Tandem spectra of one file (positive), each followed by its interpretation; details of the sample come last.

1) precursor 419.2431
107.0854		0.048 <C8H11+>
109.1019		0.050 <C8H13+>
121.1018		0.069 <C9H13+>
169.0997		0.046
173.1326		0.085 <C13H17+>
219.1371		0.088 <C14H19O2+>
281.2214		0.070
309.2256		0.055
327.2338		0.281
328.2378		0.196 <C22H32O2+•>
337.2159		0.058 <C23H29O2+ (loss of CH6O4)>
355.1750		0.045
355.2278		0.597 <C23H31O3+ (loss of CH2O2 + H2O)>
356.2310		0.173
373.2390		0.572 <C23H33O4+ (loss of CH2O2)>
374.2429		0.216
383.2226		0.073 <C24H31O4+ (loss of 2 H2O)>
399.3214		0.043
401.2327		1.000 <C24H33O5+ (loss of H2O)>
402.2391		0.158 <C24H34O5+•>
416.2922		0.044
419.2432		0.176 <C24H35O6+ precursor>
Interpretation: Composition C24H35O6+; not identified further. Retention 228 s.
Ranked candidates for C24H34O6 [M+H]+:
CC12CCC(OC=O)CC1CCC1C2CC(O)C2(C)C(C3=CC(=O)OC3)CCC12O (7%)
Gitaloxigenin, CC12CCC(O)CC1CCC1C2CCC2(C)C(C3=CC(=O)OC3)C(OC=O)CC12O (5%)
CC12CCC(OC=O)CC1CCC1C2CCC2(C)C(C3=CC(=O)OC3)C(O)CC12O (5%)
other (83%)

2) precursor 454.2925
81.0694		0.085 <C6H9+>
143.0308		0.078
143.0876		0.085
145.0656		0.089 <C10H9O+>
155.0119		0.136
165.1725		0.066
198.0486		0.097
203.0800		0.089
205.1537		0.093
216.0638		0.112
257.0766		0.151 <C8H18O7P+ (loss of C13H27N)>
283.1227		0.074
295.1534		0.070
313.2751		1.000 <C19H37O3+ (loss of C2H8NO4P)>
314.2802		0.256
333.1813		0.136
336.2043		0.089
349.1354		0.097
409.6662		0.109
410.3341		0.066
435.1443		0.116
454.2982		0.136
Interpretation: lysophosphatidylethanolamine; LPE 16:0; C21H44NO7P; [M+H]+. The spectrum gives chain length, not branching or attachment site. Retention 281 s.

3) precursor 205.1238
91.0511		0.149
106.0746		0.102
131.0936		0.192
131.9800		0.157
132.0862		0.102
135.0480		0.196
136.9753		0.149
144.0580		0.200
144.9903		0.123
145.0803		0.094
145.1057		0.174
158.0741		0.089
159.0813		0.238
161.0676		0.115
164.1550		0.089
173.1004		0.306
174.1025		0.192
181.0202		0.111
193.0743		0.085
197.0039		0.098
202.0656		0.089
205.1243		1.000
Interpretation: Unknown. Retention 243 s.

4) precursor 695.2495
137.0599		0.323 <C8H9O2+>
151.0390		1.000 <C8H7O3+>
152.0428		0.115
231.0678		0.062
259.0975		0.152 <C15H15O4+>
265.0864		0.052 <C17H13O3+>
297.1123		0.536 <C18H17O4+>
298.1180		0.084
321.1129		0.135 <C20H17O4+>
323.1309		0.054
339.1202		0.066 <C20H19O5+>
341.1050		0.066
381.1342		0.068 <C22H21O6+>
417.1357		0.083 <C25H21O6+>
525.1925		0.063 <C32H29O7+ (loss of C8H10O4)>
541.1898		0.062
543.2044		0.098 <C32H31O8+ (loss of C8H8O3)>
553.1868		0.163 <C33H29O8+ (loss of C7H10O3)>
571.2014		0.075
677.2380		0.370 <C40H37O10+ (loss of H2O)>
678.2394		0.155
695.2513		0.212 <C40H39O11+ precursor>
Interpretation: Composition C40H39O11+; not identified further. Retention 204 s.

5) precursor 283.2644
81.0700		0.270 <C6H9+>
83.0846		0.368 <C6H11+>
85.1001		0.354 <C6H13+ (loss of C12H22O2)>
95.0858		0.289 <C7H11+ (loss of C11H24O2)>
97.1011		0.330 <C7H13+ (loss of C11H22O2)>
109.1000		0.195 <C8H13+ (loss of C10H22O2)>
111.1165		0.225 <C8H15+ (loss of C10H20O2)>
115.0752		0.177 <C6H11O2+ (loss of C12H24)>
121.1016		0.260 <C9H13+ (loss of C9H22O2)>
125.0963		0.262 <C8H13O+ (loss of C10H22O)>
135.1174		0.296 <C10H15+ (loss of C8H20O2)>
139.1115		0.269 <C9H15O+ (loss of C9H20O)>
149.1313		0.268 <C11H17+ (loss of C7H18O2)>
153.1272		0.286 <C10H17O+ (loss of C8H18O)>
163.1482		0.302
167.1435		0.287 <C11H19O+ (loss of C7H16O)>
177.1659		0.243
181.1587		0.271 <C12H21O+ (loss of C6H14O)>
191.1796		0.216
195.1754		0.210 <C13H23O+ (loss of C5H12O)>
247.2427		1.000 <C18H31+ (loss of 2 H2O)>
265.2548		0.639
Interpretation: Composition C18H35O2+; not identified further. Retention 326 s.

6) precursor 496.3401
83.0859		0.029
86.0961		0.097 <C5H12N+>
95.0853		0.036
98.9842		0.031
104.1061		0.579 <C5H14NO+>
124.9698		0.024
124.9987		0.347 <C2H6O4P+>
127.0048		0.039
165.0863		0.028
184.0196		0.029
184.0739		1.000 <C5H15NO4P+>
185.0777		0.069
287.2195		0.032
312.9597		0.023
313.2755		0.048
314.2785		0.023
335.1909		0.080
353.1841		0.030
478.1640		0.040
478.3275		0.103 <C24H49NO6P+ (loss of H2O)>
478.3856		0.031
496.3386		0.928 <C24H51NO7P+ precursor>
Interpretation: Lipid: LPC 16:0 (C24H50NO7P, [M+H]+). Retention 286 s.

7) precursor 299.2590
81.0697		0.062 <C6H9+>
83.0844		0.121 <C6H11+>
95.0849		0.077 <C7H11+>
97.1000		0.154 <C7H13+>
107.0847		0.076 <C8H11+ (loss of C10H24O3)>
111.1162		0.195 <C8H15+ (loss of C10H20O3)>
123.1156		0.166 <C9H15+ (loss of C9H20O3)>
125.0975		0.058
133.1030		0.112
137.0987		0.058
141.1279		0.516 <C9H17O+ (loss of C9H18O2)>
147.1167		0.059 <C11H15+ (loss of C7H20O3)>
175.1463		0.108
179.1428		0.068
245.2269		0.445 <C18H29+ (loss of 3 H2O)>
253.2530		0.568 <C17H33O+ (loss of CH2O2)>
254.2557		0.095
263.2373		0.373 <C18H31O+ (loss of 2 H2O)>
264.2404		0.069
281.2471		0.244 <C18H33O2+ (loss of H2O)>
282.2517		0.070
299.2594		1.000 <C18H35O3+ precursor>
Interpretation: Composition C18H35O3+; not identified further. Retention 338 s.

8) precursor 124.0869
83.0604		0.015 <C4H7N2+ (loss of C2H3N)>
84.0542		0.014
124.0869		1.000 <C6H10N3+ precursor>
Interpretation: Composition C6H10N3+; not identified further. Retention 591 s.

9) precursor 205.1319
116.9819		0.009
119.0548		0.010
131.0436		0.011
144.9954		0.011
178.1205		0.237 <C9H17NNaO+ (loss of HCN)>
178.1479		0.016
179.0672		0.005
179.1230		0.023
186.1062		0.006
196.1302		0.016
205.1317		1.000 <C10H18N2NaO+ precursor>
Interpretation: Composition C10H18N2NaO+; not identified further. Retention 167 s.

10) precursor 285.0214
92.0490		0.086 <C6H6N+ (*c1ccc(N)cc1)>
108.0445		0.219 <C6H6NO+ (loss of C4H4ClN3OS)>
109.0499		0.024
156.0112		1.000 <C6H6NO2S+ (*S(=O)(=O)c1ccc(N)cc1)>
157.0121		0.051
158.0051		0.028
285.0228		0.274 <C10H10ClN4O2S+ precursor>
Interpretation: C10H9ClN4O2S, seen as [M+H]+; assigned to Sulfachloropyridazine, Nc1ccc(S(=O)(=O)Nc2ccc(Cl)nn2)cc1. Retention 151 s.
Ranked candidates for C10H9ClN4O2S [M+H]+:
Sulfachloropyridazine, Nc1ccc(S(=O)(=O)Nc2ccc(Cl)nn2)cc1 (91%)
Sulfaclozine, Nc1ccc(S(=O)(=O)Nc2cncc(Cl)n2)cc1 (4%)
other (5%)

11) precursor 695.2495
137.0596		0.243 <C8H9O2+>
151.0394		1.000 <C8H7O3+>
152.0439		0.143
191.0708		0.056 <C11H11O3+>
231.0714		0.063 <C6H15O9+>
259.0981		0.147
297.1146		0.347
298.1152		0.097
321.1137		0.158 <C20H17O4+>
322.1188		0.050
323.1275		0.060 <C20H19O4+>
339.1188		0.055 <C27H15+>
341.1104		0.057
419.1488		0.069 <C25H23O6+>
541.1893		0.066
543.2035		0.049 <C32H31O8+ (loss of C8H8O3)>
553.1810		0.082
554.1949		0.055
571.2039		0.057
677.2402		0.327 <C40H37O10+ (loss of H2O)>
678.2472		0.121 <C40H38O10+•>
695.2524		0.235 <C40H39O11+ precursor>
Interpretation: Composition C40H39O11+; not identified further. Retention 203 s.

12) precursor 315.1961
107.0854		0.012 <C8H11+>
115.0520		0.013
117.0680		0.010
131.0841		0.010
147.0809		0.016 <C10H11O+ (loss of C10H16O2)>
149.0626		0.010
157.0655		0.025 <C11H9O+ (loss of C9H18O2)>
159.1179		0.010
171.0816		0.030
173.0952		0.019 <C12H13O+ (loss of C8H14O2)>
187.1124		0.324 <C13H15O+ (loss of C7H12O2)>
188.1148		0.066
199.1128		0.027 <C14H15O+ (loss of C6H12O2)>
209.1344		0.025
213.1286		0.049 <C15H17O+ (loss of C5H10O2)>
227.1420		0.030 <C16H19O+ (loss of C4H8O2)>
227.1809		0.016
269.1898		0.038 <C19H25O+ (loss of CH2O2)>
270.1984		0.014
273.1456		0.011
295.2229		0.009
315.1961		1.000 <C20H27O3+ precursor>
Interpretation: Level 3: C20H26O3 | [M+H]+ | 1,4a-dimethyl-9-oxo-7-propan-2-yl-3,4,10,10a-tetrahydro-2H-phenanthrene-1-carboxylic acid or isomer | CC(C)c1ccc2c(c1)C(=O)CC1C(C)(C(=O)O)CCCC21C. Retention 267 s.

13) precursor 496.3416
86.0954		0.034 <C5H12N+>
104.1068		0.207 <C5H14NO+>
124.9994		0.054 <C2H6O4P+>
166.0922		0.012
184.0732		0.503 <C5H15NO4P+>
185.0804		0.013
313.2722		0.012
439.3313		0.012
478.3299		0.098 <C24H49NO6P+ (loss of H2O)>
496.3422		1.000 <C24H51NO7P+ precursor>
Interpretation: lysophosphatidylcholine; LPC 16:0; C24H50NO7P; [M+H]+. The spectrum gives chain length, not branching or attachment site. Retention 287 s.

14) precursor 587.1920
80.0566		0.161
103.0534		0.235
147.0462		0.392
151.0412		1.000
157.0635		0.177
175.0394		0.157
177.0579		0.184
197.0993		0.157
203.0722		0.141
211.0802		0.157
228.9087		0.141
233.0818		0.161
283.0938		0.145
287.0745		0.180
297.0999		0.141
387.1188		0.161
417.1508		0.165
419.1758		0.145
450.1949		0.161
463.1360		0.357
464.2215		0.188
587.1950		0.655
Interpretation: No confident match or formula. Retention 187 s.

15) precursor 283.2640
83.0848		0.393 <C6H11+>
85.1003		0.395 <C6H13+ (loss of C12H22O2)>
95.0846		0.263 <C7H11+ (loss of C11H24O2)>
97.0641		0.292 <C6H9O+ (loss of C12H26O)>
97.1011		0.411 <C7H13+ (loss of C11H22O2)>
107.0856		0.206 <C8H11+ (loss of C10H24O2)>
111.0795		0.253 <C7H11O+ (loss of C11H24O)>
111.1185		0.273
121.1012		0.297 <C9H13+ (loss of C9H22O2)>
125.0958		0.214 <C8H13O+ (loss of C10H22O)>
135.1175		0.372 <C10H15+ (loss of C8H20O2)>
139.1111		0.223 <C9H15O+ (loss of C9H20O)>
149.1317		0.274 <C11H17+ (loss of C7H18O2)>
153.1282		0.337 <C10H17O+ (loss of C8H18O)>
163.1492		0.226
167.1436		0.306 <C11H19O+ (loss of C7H16O)>
177.1619		0.256
181.1593		0.291 <C12H21O+ (loss of C6H14O)>
191.1783		0.217
247.2429		1.000 <C18H31+ (loss of 2 H2O)>
248.2457		0.252
265.2539		0.522 <C18H33O+ (loss of H2O)>
Interpretation: Composition C18H35O2+; not identified further. Retention 325 s.

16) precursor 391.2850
135.1160		0.043
145.1017		0.160 <C11H13+>
149.1320		0.034 <C11H17+>
157.0999		0.048
187.1466		0.032
199.1480		0.086 <C15H19+ (loss of C9H20O4)>
213.1622		0.049 <C16H21+ (loss of C8H18O4)>
215.1801		0.044 <C16H23+ (loss of C8H16O4)>
216.1827		0.040
229.1615		0.035
245.1548		0.068 <C16H21O2+ (loss of C8H18O2)>
259.1674		0.051 <C17H23O2+ (loss of C7H16O2)>
309.2580		0.851 <C23H33+ (loss of CH6O4)>
310.2597		0.175
311.2660		0.044
337.2529		0.242 <C24H33O+ (loss of 3 H2O)>
338.2585		0.068
355.2642		1.000 <C24H35O2+ (loss of 2 H2O)>
356.2672		0.329
373.2746		0.627 <C24H37O3+ (loss of H2O)>
374.2758		0.201
391.2881		0.044 <C24H39O4+ precursor>
Interpretation: Putatively 12-Ketolithocholic acid (C24H38O4, [M+H]+): CC(CCC(=O)O)C1CCC2C3CCC4CC(O)CCC4(C)C3CC(=O)C12C. Retention 232 s.

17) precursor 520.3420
86.0955		0.088 <C5H12N+>
95.0839		0.017
104.1071		0.268 <C5H14NO+>
105.1148		0.036
109.1012		0.015
123.0795		0.016
124.9988		0.048 <C2H6O4P+>
184.0745		0.572 <C12H10NO+>
185.0769		0.026
215.1634		0.014
233.0541		0.015
254.2449		0.014
258.1093		0.043 <C8H21NO6P+>
323.2143		0.018
438.0569		0.021
443.2628		0.018
454.0119		0.021
502.3275		0.079 <C26H49NO6P+ (loss of H2O)>
503.3448		0.022
510.5005		0.017
517.2811		0.029
520.3399		1.000 <C26H51NO7P+ precursor>
Interpretation: [M+H]+ of LPC 18:2, C26H50NO7P (rule-based lipid annotation). The chain is known only by its carbons and double bonds. Retention 272 s.

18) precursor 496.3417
86.0957		0.027 <C5H12N+>
104.1068		0.152 <C5H14NO+>
125.0005		0.064 <C2H6O4P+>
184.0743		0.391
185.0784		0.014
258.1082		0.014
313.2759		0.015
478.3296		0.055 <C24H49NO6P+ (loss of H2O)>
479.3286		0.008
496.3413		1.000 <C24H51NO7P+ precursor>
Interpretation: Lipid: LPC 16:0 (C24H50NO7P, [M+H]+). Branching and the place of the chain on the backbone are not determined. Retention 286 s.

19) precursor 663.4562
147.1168		0.079
251.0501		0.205
252.0496		0.064
307.1089		0.078
327.0795		0.458
328.0824		0.098
329.0881		0.029
363.1804		0.056
383.1417		0.695 <C22H24O4P+>
383.1828		0.030
384.1491		0.173 <C22H25O4P+•>
439.2033		1.000 <C26H32O4P+>
440.2089		0.232
441.2193		0.047
495.2672		0.796 <C30H40O4P+ (loss of C12H24)>
496.2697		0.235
551.3232		0.241
552.3259		0.079
607.3924		0.685 <C38H56O4P+ (loss of C4H8)>
608.3938		0.225
609.3917		0.064
663.4550		0.571 <C42H64O4P+ precursor>
Interpretation: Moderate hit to Tris(2,4-di-tert-butylphenyl)phosphate, CC(C)(C)c1cc(C(C)(C)C)ccc1OP(=O)(Oc1ccc(C(C)(C)C)cc1C(C)(C)C)Oc1ccc(C(C)(C)C)cc1C(C)(C)C; C42H63O4P as [M+H]+. The formula is firmer than the structure. Retention 595 s.

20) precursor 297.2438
83.0850		0.064 <C6H11+>
93.0696		0.104 <C7H9+>
95.0819		0.089
121.0980		0.053
135.1155		0.070
137.1324		0.053 <C10H17+ (loss of C8H16O3)>
165.1193		0.085
169.0667		0.077
169.1615		0.119
171.1110		0.096
173.1332		0.160
183.1381		1.000 <C11H19O2+ (loss of C7H14O)>
189.1649		0.066
191.1442		0.057
196.0350		0.098
219.2098		0.057 <C16H27+ (loss of C2H6O3)>
243.2121		0.053 <C18H27+ (loss of 3 H2O)>
251.2369		0.436 <C17H31O+ (loss of CH2O2)>
261.2214		0.270 <C18H29O+ (loss of 2 H2O)>
263.0661		0.060
279.2325		0.323 <C18H31O2+ (loss of H2O)>
297.2477		0.104
Interpretation: Composition C18H33O3+; not identified further. Retention 319 s.
